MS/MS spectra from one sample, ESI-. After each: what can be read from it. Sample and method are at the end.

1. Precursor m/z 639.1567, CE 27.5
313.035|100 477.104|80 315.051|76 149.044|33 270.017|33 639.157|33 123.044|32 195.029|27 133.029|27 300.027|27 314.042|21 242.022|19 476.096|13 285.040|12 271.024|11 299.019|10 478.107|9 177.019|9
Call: C28H31O17-; most likely C28H32O17 as [M-H]-. No structure assigned. Likely class: Flavonoids.
Fragment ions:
639.157 = C28H31O17- precursor
477.104 = C22H21O12-
476.096 = C22H20O12-•
315.051 = C16H11O7-
314.042 = C16H10O7-•
313.035 = C16H9O7-
300.027 = C15H8O7-•
285.040 = C15H9O6-
195.029 = C9H7O5-
177.019 = C9H5O4-
149.044 = C5H9O5-
133.029 = C8H5O2-
123.044 = C7H7O2-

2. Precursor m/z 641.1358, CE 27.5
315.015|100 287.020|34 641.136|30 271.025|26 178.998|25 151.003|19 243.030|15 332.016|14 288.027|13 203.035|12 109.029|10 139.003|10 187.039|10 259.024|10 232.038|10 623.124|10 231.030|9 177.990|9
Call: C27H29O18-; most likely C27H30O18 as [M-H]-. No structure assigned. Likely class: Flavonoids.
Fragment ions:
641.136 = C27H29O18- precursor
623.124 = C27H27O17-
332.016 = C15H8O9-•
288.027 = C14H8O7-•
259.024 = C13H7O6-
243.030 = C13H7O5-
231.030 = C12H7O5-
203.035 = C11H7O4-
187.039 = C11H7O3-
109.029 = C6H5O2-

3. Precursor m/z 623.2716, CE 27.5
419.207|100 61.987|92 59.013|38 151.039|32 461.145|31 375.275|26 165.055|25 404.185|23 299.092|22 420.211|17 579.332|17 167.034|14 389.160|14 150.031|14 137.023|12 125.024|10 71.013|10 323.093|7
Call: Composition C31H43O13-; not identified further.
Fragment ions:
461.145 = C23H25O10-
419.207 = C23H31O7-
404.185 = C22H28O7-•
389.160 = C21H25O7-
323.093 = C19H15O5-
299.092 = C17H15O5-
167.034 = C8H7O4-
165.055 = C9H9O3-
151.039 = C8H7O3-
150.031 = C8H6O3-•
137.023 = C7H5O3-
125.024 = C6H5O3-

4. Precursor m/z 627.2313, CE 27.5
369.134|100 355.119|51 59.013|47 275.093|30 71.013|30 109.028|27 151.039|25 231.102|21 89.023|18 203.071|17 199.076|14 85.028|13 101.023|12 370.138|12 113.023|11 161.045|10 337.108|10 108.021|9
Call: No annotation.

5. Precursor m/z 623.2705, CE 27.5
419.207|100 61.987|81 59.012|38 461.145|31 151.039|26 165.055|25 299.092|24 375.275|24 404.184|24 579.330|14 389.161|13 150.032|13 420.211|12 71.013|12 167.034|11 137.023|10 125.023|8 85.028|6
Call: Composition C31H43O13-; not identified further.
Fragment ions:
461.145 = C23H25O10-
419.207 = C23H31O7-
404.184 = C22H28O7-•
389.161 = C21H25O7-
299.092 = C17H15O5-
167.034 = C8H7O4-
165.055 = C9H9O3-
151.039 = C8H7O3-
150.032 = C8H6O3-•
137.023 = C7H5O3-
125.023 = C6H5O3-

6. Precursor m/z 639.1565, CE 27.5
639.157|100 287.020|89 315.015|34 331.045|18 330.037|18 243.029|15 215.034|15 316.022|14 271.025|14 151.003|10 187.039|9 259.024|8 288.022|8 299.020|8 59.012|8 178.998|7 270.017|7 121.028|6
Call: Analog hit: isorhamnetin-3-O-rutinoside | COc1cc(-c2oc3cc(O)cc(O)c3c(=O)c2OC2OC(COC3OC(C)C(O)C(O)C3O)C(O)C(O)C2O)ccc1O | [M-H]- | delta +15.9949 | +O. 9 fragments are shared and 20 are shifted. Ion C28H31O17-, neutral C28H32O17. Treat the relationship as a lead only.
Fragment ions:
639.157 = C28H31O17- precursor
331.045 = C16H11O8-
330.037 = C16H10O8-•
316.022 = C15H8O8-•
259.024 = C13H7O6-
243.029 = C13H7O5-
215.034 = C12H7O4-
187.039 = C11H7O3-

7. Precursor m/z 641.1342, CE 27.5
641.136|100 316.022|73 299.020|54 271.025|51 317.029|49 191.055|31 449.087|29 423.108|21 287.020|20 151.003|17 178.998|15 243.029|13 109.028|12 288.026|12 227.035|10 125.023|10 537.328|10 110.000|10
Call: C27H29O18-; most likely C27H30O18 as [M-H]-. No structure assigned.
Fragment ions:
641.136 = C27H29O18- precursor
449.087 = C24H17O9-
423.108 = C23H19O8-
317.029 = C15H9O8-
316.022 = C15H8O8-•
288.026 = C14H8O7-•
227.035 = C13H7O4-
191.055 = C7H11O6-

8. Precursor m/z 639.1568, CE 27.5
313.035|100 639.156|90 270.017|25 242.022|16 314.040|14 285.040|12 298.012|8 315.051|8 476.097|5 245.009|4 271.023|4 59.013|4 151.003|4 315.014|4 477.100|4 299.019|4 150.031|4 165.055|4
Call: [M-H]- of C28H32O17: Isorhamnetin-3,7-di-O-glucoside, COc1cc(-c2oc3cc(OC4OC(CO)C(O)C(O)C4O)cc(O)c3c(=O)c2OC2OC(CO)C(O)C(O)C2O)ccc1O, or an isomer much like it. Likely class: Flavonoids.
Candidates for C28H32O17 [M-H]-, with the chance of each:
Isorhamnetin-3,7-di-O-glucoside, COc1cc(-c2oc3cc(OC4OC(CO)C(O)C(O)C4O)cc(O)c3c(=O)c2OC2OC(CO)C(O)C(O)C2O)ccc1O, p=13%
not listed, p=87%
Fragment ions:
639.156 = C28H31O17- precursor
315.051 = C16H11O7-
313.035 = C16H9O7-
285.040 = C15H9O6-

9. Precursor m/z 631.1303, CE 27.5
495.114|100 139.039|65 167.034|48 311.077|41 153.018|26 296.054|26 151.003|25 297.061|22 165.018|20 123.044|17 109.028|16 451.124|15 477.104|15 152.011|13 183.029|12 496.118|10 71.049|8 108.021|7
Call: Composition C29H27O16-; not identified further.
Candidates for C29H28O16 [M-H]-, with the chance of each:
Cc1cc(C(=O)OC2COC(COC(=O)c3cc(O)c(O)c(O)c3)C(OC(=O)c3cc(O)c(O)c(CO)c3)C2O)cc(O)c1O, p=8%
Cc1cc(C(=O)OC2COC(COC(=O)c3cc(O)c(O)c(O)c3)C(O)C2OC(=O)c2cc(O)c(O)c(CO)c2)cc(O)c1O, p=8%
Cc1cc(C(=O)OCC2OCC(OC(=O)c3cc(O)c(O)c(O)c3)C(OC(=O)c3cc(O)c(O)c(CO)c3)C2O)cc(O)c1O, p=7%
Cc1cc(C(=O)OCC2OCC(OC(=O)c3cc(O)c(O)c(O)c3)C(O)C2OC(=O)c2cc(O)c(O)c(CO)c2)cc(O)c1O, p=6%
not listed, p=71%
Fragment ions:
495.114 = C22H23O13-
477.104 = C22H21O12-
451.124 = C21H23O11-
311.077 = C14H15O8-
297.061 = C13H13O8-
296.054 = C13H12O8-•
183.029 = C8H7O5-
167.034 = C8H7O4-
165.018 = C8H5O4-
153.018 = C7H5O4-
152.011 = C7H4O4-•
139.039 = C7H7O3-
123.044 = C7H7O2-

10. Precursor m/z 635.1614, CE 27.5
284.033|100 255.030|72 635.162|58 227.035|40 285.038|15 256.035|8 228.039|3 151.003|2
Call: C29H31O16-; most likely C29H32O16 as [M-H]-. No structure assigned.
Candidates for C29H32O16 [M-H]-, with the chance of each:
CC(=O)OCC1OC(Oc2c(-c3ccc(O)cc3)oc3cc(O)cc(O)c3c2=O)C(OC2OC(C)C(O)C(O)C2O)C(O)C1O (in silico), p=13%
Multiflorin A, CC(=O)OCC1OC(OC2C(C)OC(Oc3c(-c4ccc(O)cc4)oc4cc(O)cc(O)c4c3=O)C(O)C2O)C(O)C(O)C1O, p=4%
not listed, p=83%
Fragment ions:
635.162 = C29H31O16- precursor
284.033 = C15H8O6-•
227.035 = C13H7O4-

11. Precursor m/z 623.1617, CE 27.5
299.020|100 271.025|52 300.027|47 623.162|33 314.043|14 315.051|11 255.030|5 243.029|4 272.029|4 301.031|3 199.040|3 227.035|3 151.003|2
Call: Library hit: isorhamnetin-3-O-rutinoside; C28H32O16; [M-H]-; C1(O)C(C)OC(OCC2OC(Oc3c(-c4ccc(O)c(OC)c4)oc4cc(O)cc(O)c4c3=O)C(O)C(O)C2O)C(O)C1O. Regioisomers cannot be ruled out by MS2. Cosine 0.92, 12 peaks.
Fragment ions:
623.162 = C28H31O16- precursor
315.051 = C16H11O7-
314.043 = C16H10O7-•
300.027 = C15H8O7-•
243.029 = C13H7O5-
227.035 = C13H7O4-
199.040 = C12H7O3-

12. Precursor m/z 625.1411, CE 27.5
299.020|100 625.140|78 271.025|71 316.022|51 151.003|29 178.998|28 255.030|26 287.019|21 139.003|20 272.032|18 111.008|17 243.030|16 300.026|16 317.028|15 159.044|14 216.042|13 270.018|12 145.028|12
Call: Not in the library, but it fragments like Isorhamnetin 3-O-neohesperidoside (COc1cc(-c2oc3cc(O)cc(O)c3c(=O)c2OC2OC(CO)C(O)C(O)C2OC2OC(C)C(O)C(O)C2O)ccc1O) offset by +1.9793 = +O -CH2. 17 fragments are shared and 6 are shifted. That gives C27H30O17 ([M-H]-). Treat the relationship as a lead only.
Fragment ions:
625.140 = C27H29O17- precursor
316.022 = C15H8O8-•
243.030 = C13H7O5-
159.044 = C10H7O2-
111.008 = C5H3O3-

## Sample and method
Organism listed for the study: Dioscorea bulbifera
Instrument: Q Exactive
Data set: Reference metabolome of Dioscorea bulbifera, several tissues, redundant spectra removed
